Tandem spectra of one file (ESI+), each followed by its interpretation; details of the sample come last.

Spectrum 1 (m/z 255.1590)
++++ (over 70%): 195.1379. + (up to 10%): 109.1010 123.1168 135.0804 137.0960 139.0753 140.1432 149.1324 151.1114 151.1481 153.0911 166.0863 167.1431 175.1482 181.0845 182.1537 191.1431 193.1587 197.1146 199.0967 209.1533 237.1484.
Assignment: Composition C14H23O4+; not identified further. tR 268 s.
Peak assignments: 109.1010 = C8H13+; 139.0753 = C8H11O2+; 149.1324 = C11H17+; 151.1481 = C11H19+; 191.1431 = C13H19O+ (loss of CH2O2 + H2O); 193.1587 = C13H21O+ (loss of CH2O3); 195.1379 = C12H19O2+ (loss of C2H4O2)

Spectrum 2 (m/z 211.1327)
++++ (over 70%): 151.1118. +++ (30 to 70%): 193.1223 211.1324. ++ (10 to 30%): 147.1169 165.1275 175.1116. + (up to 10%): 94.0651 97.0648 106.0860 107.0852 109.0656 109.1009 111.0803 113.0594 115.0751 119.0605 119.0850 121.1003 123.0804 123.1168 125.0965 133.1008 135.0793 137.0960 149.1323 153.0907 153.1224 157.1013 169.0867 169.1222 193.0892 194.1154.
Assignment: Likely formula C12H18O3 ([M+H]+, ion C12H19O3+). Class: Lactones. tR 276 s.
Candidates for C12H18O3 [M+H]+, with the chance of each: Jasmonic acid, CCC=CCC1C(=O)CCC1CC(=O)O, p=0.24; 9-ethyl-6,12-dioxatricyclo[7.2.1.01,7]dodecan-5-one, CCC12CCC3(CCCC(=O)OC3C1)O2, p=0.09; 4a,7,7-trimethyl-4,6,8,8a-tetrahydro-3H-chromene-2,5-dione, CC1(C)CC(=O)C2(C)CCC(=O)OC2C1, p=0.04; 2,5'-dimethyl-5'-vinylhexahydro-2,2'-bifuran-5(2h)-one, C=CC1(C)CCC(C2(C)CCC(=O)O2)O1, p=0.03; not listed, p=0.60
Peak assignments: 107.0852 = C8H11+; 109.1009 = C8H13+; 113.0594 = C6H9O2+ (loss of C6H10O); 115.0751 = C6H11O2+ (loss of C6H8O); 119.0850 = C9H11+ (loss of C3H8O3); 123.0804 = C8H11O+ (loss of C4H8O2); 123.1168 = C9H15+ (loss of C3H4O3); 137.0960 = C9H13O+ (loss of C3H6O2); 147.1169 = C11H15+ (loss of CH2O2 + H2O); 151.1118 = C10H15O+ (loss of C2H4O2); 153.0907 = C9H13O2+ (loss of C3H6O); 165.1275 = C11H17O+ (loss of CH2O2); 175.1116 = C12H15O+ (loss of 2 H2O); 193.1223 = C12H17O2+ (loss of H2O); 211.1324 = C12H19O3+ precursor

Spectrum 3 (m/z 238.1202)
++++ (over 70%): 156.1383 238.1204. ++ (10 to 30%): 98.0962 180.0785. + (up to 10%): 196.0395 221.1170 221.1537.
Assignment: Composition C11H21KNO2+; not identified further. This ion alone may not settle the call. tR 303 s.
Peak assignments: 98.0962 = C6H12N+; 156.1383 = C9H18NO+ (loss of C2H3KO); 180.0785 = C8H15KNO+ (loss of C3H6O); 238.1204 = C11H21KNO2+ precursor

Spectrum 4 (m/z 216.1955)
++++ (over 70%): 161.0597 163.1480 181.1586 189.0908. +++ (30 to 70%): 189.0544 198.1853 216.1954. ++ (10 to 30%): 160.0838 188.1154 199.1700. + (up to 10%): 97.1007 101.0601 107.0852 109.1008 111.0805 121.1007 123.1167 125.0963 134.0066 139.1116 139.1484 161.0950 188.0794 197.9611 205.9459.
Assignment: Composition C12H26NO2+; not identified further. tR 339 s.
Peak assignments: 97.1007 = C7H13+; 107.0852 = C8H11+; 109.1008 = C8H13+; 111.0805 = C7H11O+; 121.1007 = C9H13+ (loss of C3H13NO2); 123.1167 = C9H15+ (loss of C3H11NO2); 139.1116 = C9H15O+ (loss of C3H11NO); 139.1484 = C10H19+ (loss of C2H7NO2); 163.1480 = C12H19+ (loss of 2 H2O + NH3); 181.1586 = C12H21O+ (loss of H2O + NH3); 198.1853 = C12H24NO+ (loss of H2O); 199.1700 = C12H23O2+ (loss of NH3); 216.1954 = C12H26NO2+ precursor

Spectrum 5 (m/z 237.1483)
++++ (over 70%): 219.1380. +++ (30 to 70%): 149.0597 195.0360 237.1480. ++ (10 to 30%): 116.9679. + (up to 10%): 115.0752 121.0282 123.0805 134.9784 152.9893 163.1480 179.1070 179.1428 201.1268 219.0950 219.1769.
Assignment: Likely formula C14H20O3 ([M+H]+, ion C14H21O3+). Class: Organooxygen compounds. tR 375 s.
Peak assignments: 115.0752 = C6H11O2+; 149.0597 = C9H9O2+ (loss of C5H12O); 219.1380 = C14H19O2+ (loss of H2O); 237.1480 = C14H21O3+ precursor

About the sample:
Organism: Homo sapiens
Acquired on: LTQ Orbitrap Velos
Treatment: MERS-CoV expressing RFP infection
Material: Calu-3 2B4 cells
Time: 12 hours
Method: lipidomics, positive mode
Study: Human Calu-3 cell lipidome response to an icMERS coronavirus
